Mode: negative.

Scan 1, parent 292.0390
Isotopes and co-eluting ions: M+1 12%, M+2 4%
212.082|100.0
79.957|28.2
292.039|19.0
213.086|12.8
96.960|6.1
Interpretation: Fragments: 212.082 C12H10N3O-, 96.960 HO4S-. C12H10N3O4S-; most likely C12H11N3O4S as [M-H]-. No structure assigned. Class: Organic sulfuric acids and derivatives. Confidence 1.00. Elutes at 8.0 min. Collision energy 35.
Possible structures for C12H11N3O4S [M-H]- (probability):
- (2-amino-5-phenyldiazenylphenyl) hydrogen sulfate, Nc1ccc(N=Nc2ccccc2)cc1OS(=O)(=O)O, p=0.30
- [4-[(4-aminophenyl)diazenyl]phenyl] hydrogen sulfate, Nc1ccc(N=Nc2ccc(OS(=O)(=O)O)cc2)cc1, p=0.09
- something else, p=0.61

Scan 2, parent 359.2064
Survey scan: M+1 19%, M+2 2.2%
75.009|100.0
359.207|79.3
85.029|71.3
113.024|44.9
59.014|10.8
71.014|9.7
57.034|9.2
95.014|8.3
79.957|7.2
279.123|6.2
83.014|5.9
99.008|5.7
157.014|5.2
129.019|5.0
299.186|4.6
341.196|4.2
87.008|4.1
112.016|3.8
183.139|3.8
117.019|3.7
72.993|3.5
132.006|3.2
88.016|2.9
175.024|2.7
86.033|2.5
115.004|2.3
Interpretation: Main product ions: 113.024 C5H5O3-, 85.029 C4H5O2-, 75.009 C2H3O3-, 59.014 C2H3O2-. C18H31O7-; most likely C18H32O7 as [M-H]-. No structure assigned. Confidence 0.96. Elutes at 7.9 min. Collision energy 35.

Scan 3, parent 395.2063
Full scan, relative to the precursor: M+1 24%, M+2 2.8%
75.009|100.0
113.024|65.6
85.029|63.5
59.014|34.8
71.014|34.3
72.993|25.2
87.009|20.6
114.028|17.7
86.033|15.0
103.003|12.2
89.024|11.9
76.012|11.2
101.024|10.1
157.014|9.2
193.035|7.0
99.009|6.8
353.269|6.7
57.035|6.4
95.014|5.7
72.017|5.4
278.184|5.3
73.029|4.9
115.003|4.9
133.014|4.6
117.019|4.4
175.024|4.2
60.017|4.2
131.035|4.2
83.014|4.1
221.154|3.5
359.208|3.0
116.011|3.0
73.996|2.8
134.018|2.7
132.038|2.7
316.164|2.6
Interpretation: Main product ions: 113.024 C5H5O3-, 85.029 C4H5O2-, 75.009 C2H3O3-, 72.993 C2HO3-, 71.014 C3H3O2-, 59.014 C2H3O2-. C21H31O7-; most likely C21H32O7 as [M-H]-. No structure assigned. Confidence 0.95. Elutes at 7.9 min. Collision energy 35.

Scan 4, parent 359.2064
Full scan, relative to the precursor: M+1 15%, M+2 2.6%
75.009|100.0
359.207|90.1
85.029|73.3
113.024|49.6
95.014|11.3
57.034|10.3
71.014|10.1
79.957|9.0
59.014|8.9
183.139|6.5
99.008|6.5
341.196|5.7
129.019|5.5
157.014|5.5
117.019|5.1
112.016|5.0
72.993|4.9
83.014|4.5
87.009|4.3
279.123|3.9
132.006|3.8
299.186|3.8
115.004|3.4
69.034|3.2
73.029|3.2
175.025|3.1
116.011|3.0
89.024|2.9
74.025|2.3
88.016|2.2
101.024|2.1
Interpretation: Main product ions: 113.024 C5H5O3-, 95.014 C5H3O2-, 85.029 C4H5O2-, 75.009 C2H3O3-, 71.014 C3H3O2-, 57.034 C3H5O-. C18H31O7-; most likely C18H32O7 as [M-H]-. No structure assigned. Confidence 0.96. Elutes at 7.9 min. Collision energy 35.

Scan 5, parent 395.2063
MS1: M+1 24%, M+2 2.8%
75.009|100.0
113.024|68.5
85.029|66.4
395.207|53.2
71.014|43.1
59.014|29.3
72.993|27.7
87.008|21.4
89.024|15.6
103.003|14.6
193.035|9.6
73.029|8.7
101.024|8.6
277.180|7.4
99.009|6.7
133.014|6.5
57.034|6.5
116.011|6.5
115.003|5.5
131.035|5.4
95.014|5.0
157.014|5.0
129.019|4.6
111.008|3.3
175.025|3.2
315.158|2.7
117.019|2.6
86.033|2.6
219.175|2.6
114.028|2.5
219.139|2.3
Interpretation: Fragments: 113.024 C5H5O3-, 85.029 C4H5O2-, 75.009 C2H3O3-, 71.014 C3H3O2-. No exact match. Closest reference: Androsterone glucuronide, CC12CCC3C(CCC4CC(OC5OC(C(=O)O)C(O)C(O)C5O)CCC43C)C1CCC2=O ([M-H]- 465.2494), shifted by -70.0419 (-C4H6O). Likely C21H32O7, observed as [M-H]-. The link is tentative. Elutes at 7.9 min. Collision energy 35.

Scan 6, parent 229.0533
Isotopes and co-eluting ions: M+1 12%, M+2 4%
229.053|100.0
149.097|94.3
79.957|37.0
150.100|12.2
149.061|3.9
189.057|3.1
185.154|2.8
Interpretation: Assigned ions: 149.097 C10H13O-, 149.061 C9H9O2-. C10H13O4S-; most likely C10H14O4S as [M-H]-. No structure assigned. Class: Organic sulfuric acids and derivatives. Confidence 1.00. Elutes at 8.0 min. Collision energy 35.
Possible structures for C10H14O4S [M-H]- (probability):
- thymol sulfate, Cc1ccc(C(C)C)c(OS(=O)(=O)O)c1, p=0.10
- (2-methyl-5-propan-2-ylphenyl) hydrogen sulfate, Cc1ccc(C(C)C)cc1OS(=O)(=O)O, p=0.09
- something else, p=0.81

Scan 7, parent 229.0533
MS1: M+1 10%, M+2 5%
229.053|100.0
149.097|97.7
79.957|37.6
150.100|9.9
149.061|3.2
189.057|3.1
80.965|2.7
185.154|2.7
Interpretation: C10H13O4S-; most likely C10H14O4S as [M-H]-. No structure assigned. Class: Organic sulfuric acids and derivatives. Confidence 1.00. Elutes at 7.9 min. Collision energy 35.
Possible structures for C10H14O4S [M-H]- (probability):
- thymol sulfate, Cc1ccc(C(C)C)c(OS(=O)(=O)O)c1, p=0.10
- (2-methyl-5-propan-2-ylphenyl) hydrogen sulfate, Cc1ccc(C(C)C)cc1OS(=O)(=O)O, p=0.09
- something else, p=0.81

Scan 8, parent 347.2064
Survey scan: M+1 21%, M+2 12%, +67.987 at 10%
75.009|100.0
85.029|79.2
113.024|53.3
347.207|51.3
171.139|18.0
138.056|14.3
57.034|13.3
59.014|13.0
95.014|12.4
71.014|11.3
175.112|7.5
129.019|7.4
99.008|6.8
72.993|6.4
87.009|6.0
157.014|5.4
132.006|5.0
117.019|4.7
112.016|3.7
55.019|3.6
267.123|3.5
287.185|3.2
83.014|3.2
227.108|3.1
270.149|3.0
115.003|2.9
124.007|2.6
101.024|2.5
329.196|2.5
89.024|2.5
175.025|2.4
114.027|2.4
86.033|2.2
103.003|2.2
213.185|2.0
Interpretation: Assigned ions: 113.024 C5H5O3-, 95.014 C5H3O2-, 85.029 C4H5O2-, 75.009 C2H3O3-, 59.014 C2H3O2-, 57.034 C3H5O-. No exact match. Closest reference: 19-norandrosterone glucuronide, CC12CCC3C4CCC(OC5OC(C(=O)O)C(O)C(O)C5O)CC4CCC3C1CCC2=O ([M-H]- 451.2337), shifted by -104.0262 (-C7H4O). Ion C17H31O7-, neutral C17H32O7. The formula is firmer than the structure. Elutes at 7.9 min. Collision energy 35.

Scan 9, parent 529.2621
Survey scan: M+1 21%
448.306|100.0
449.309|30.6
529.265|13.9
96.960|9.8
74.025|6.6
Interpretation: No annotation. Elutes at 7.9 min. Collision energy 35.

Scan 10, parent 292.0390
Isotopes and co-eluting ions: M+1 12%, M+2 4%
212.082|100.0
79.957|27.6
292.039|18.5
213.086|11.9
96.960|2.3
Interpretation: C12H10N3O4S-; most likely C12H11N3O4S as [M-H]-. No structure assigned. Class: Organic sulfuric acids and derivatives. Confidence 1.00. Elutes at 7.9 min. Collision energy 35.
Possible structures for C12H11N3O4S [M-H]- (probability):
- (2-amino-5-phenyldiazenylphenyl) hydrogen sulfate, Nc1ccc(N=Nc2ccccc2)cc1OS(=O)(=O)O, p=0.30
- [4-[(4-aminophenyl)diazenyl]phenyl] hydrogen sulfate, Nc1ccc(N=Nc2ccc(OS(=O)(=O)O)cc2)cc1, p=0.09
- something else, p=0.61

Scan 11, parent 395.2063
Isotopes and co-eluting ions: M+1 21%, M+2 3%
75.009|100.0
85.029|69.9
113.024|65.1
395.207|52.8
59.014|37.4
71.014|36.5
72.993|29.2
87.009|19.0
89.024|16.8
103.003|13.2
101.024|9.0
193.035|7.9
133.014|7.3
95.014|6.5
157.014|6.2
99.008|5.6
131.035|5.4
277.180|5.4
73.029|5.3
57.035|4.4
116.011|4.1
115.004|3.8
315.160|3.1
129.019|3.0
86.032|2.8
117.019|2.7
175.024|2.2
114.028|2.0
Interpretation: C21H31O7-; most likely C21H32O7 as [M-H]-. No structure assigned. Confidence 0.96. Elutes at 8.0 min. Collision energy 35.

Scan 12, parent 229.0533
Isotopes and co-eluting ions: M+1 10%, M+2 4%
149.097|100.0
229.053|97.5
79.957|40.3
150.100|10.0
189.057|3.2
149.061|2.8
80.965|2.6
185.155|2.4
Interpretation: C10H13O4S-; most likely C10H14O4S as [M-H]-. No structure assigned. Class: Organic sulfuric acids and derivatives. Confidence 1.00. Elutes at 7.9 min. Collision energy 35.
Possible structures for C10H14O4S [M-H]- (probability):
- thymol sulfate, Cc1ccc(C(C)C)c(OS(=O)(=O)O)c1, p=0.10
- (2-methyl-5-propan-2-ylphenyl) hydrogen sulfate, Cc1ccc(C(C)C)cc1OS(=O)(=O)O, p=0.09
- something else, p=0.81

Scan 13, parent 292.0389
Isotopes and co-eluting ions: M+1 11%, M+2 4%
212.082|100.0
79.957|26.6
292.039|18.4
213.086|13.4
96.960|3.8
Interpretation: C12H10N3O4S-; most likely C12H11N3O4S as [M-H]-. No structure assigned. Class: Organic sulfuric acids and derivatives. Confidence 1.00. Elutes at 7.9 min. Collision energy 35.
Possible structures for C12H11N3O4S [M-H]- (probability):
- (2-amino-5-phenyldiazenylphenyl) hydrogen sulfate, Nc1ccc(N=Nc2ccccc2)cc1OS(=O)(=O)O, p=0.30
- [4-[(4-aminophenyl)diazenyl]phenyl] hydrogen sulfate, Nc1ccc(N=Nc2ccc(OS(=O)(=O)O)cc2)cc1, p=0.09
- something else, p=0.61

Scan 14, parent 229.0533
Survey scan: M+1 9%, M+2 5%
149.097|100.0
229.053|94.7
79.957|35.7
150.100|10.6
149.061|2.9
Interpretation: C10H13O4S-; most likely C10H14O4S as [M-H]-. No structure assigned. Class: Organic sulfuric acids and derivatives. Confidence 1.00. Elutes at 7.9 min. Collision energy 35.
Possible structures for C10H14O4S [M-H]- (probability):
- thymol sulfate, Cc1ccc(C(C)C)c(OS(=O)(=O)O)c1, p=0.10
- (2-methyl-5-propan-2-ylphenyl) hydrogen sulfate, Cc1ccc(C(C)C)cc1OS(=O)(=O)O, p=0.09
- something else, p=0.81

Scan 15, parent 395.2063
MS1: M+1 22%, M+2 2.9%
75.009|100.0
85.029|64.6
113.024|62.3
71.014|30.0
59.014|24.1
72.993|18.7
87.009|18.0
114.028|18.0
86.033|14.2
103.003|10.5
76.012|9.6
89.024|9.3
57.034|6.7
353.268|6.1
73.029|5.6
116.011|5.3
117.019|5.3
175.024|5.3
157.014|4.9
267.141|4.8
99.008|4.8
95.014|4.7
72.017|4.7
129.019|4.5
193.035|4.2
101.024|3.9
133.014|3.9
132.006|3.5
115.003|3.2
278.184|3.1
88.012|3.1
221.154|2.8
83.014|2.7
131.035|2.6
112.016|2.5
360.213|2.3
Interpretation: Fragment formulas: 113.024 C5H5O3-, 85.029 C4H5O2-, 75.009 C2H3O3-, 72.993 C2HO3-, 71.014 C3H3O2-, 59.014 C2H3O2-. C21H31O7-; most likely C21H32O7 as [M-H]-. No structure assigned. Confidence 0.95. Elutes at 7.9 min. Collision energy 35.

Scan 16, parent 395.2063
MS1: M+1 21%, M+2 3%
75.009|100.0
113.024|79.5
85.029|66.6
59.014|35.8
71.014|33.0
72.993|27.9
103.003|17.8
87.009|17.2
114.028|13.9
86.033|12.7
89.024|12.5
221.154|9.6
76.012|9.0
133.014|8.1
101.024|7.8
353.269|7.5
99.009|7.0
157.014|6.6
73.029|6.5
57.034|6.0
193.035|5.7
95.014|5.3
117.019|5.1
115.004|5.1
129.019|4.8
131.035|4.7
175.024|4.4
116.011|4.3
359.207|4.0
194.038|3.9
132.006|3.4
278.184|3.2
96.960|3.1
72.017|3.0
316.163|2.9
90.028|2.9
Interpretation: Assigned ions: 113.024 C5H5O3-, 85.029 C4H5O2-, 75.009 C2H3O3-. C21H31O7-; most likely C21H32O7 as [M-H]-. No structure assigned. Confidence 0.96. Elutes at 8.0 min. Collision energy 35.

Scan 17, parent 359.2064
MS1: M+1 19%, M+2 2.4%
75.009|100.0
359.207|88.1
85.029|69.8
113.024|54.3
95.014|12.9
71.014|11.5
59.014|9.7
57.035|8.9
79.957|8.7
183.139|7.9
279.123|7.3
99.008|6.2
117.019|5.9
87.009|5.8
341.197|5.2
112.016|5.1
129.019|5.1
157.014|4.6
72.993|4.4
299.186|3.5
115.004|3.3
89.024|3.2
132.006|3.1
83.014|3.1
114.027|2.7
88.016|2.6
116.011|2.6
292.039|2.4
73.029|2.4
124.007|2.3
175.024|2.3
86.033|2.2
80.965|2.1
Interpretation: Assigned ions: 113.024 C5H5O3-, 95.014 C5H3O2-, 85.029 C4H5O2-, 75.009 C2H3O3-. C18H31O7-; most likely C18H32O7 as [M-H]-. No structure assigned. Confidence 0.96. Elutes at 7.9 min. Collision energy 35.

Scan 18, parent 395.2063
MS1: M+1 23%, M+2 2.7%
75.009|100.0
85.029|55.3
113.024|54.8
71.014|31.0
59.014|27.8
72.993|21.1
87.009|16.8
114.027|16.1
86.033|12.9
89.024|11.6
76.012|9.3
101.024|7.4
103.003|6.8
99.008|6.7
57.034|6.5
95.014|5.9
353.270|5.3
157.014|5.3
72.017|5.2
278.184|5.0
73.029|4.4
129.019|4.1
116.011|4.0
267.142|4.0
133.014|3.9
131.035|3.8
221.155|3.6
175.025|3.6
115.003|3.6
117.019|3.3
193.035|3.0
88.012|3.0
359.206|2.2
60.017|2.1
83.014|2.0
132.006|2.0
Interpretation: Fragment formulas: 113.024 C5H5O3-, 85.029 C4H5O2-, 75.009 C2H3O3-, 71.014 C3H3O2-. C21H31O7-; most likely C21H32O7 as [M-H]-. No structure assigned. Confidence 0.95. Elutes at 7.9 min. Collision energy 35.

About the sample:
MS platform: Thermo Orbitrap Exploris 480
Preparation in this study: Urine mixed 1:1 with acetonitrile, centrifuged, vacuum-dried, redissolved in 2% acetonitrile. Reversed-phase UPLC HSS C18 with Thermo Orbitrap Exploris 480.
Sample metadata: run type: pooled QC; material: Urine; chromatography: Reversed phase; ACQUITY UPLC HSS C18 (100 x 2.1mm,1.8um)
Study: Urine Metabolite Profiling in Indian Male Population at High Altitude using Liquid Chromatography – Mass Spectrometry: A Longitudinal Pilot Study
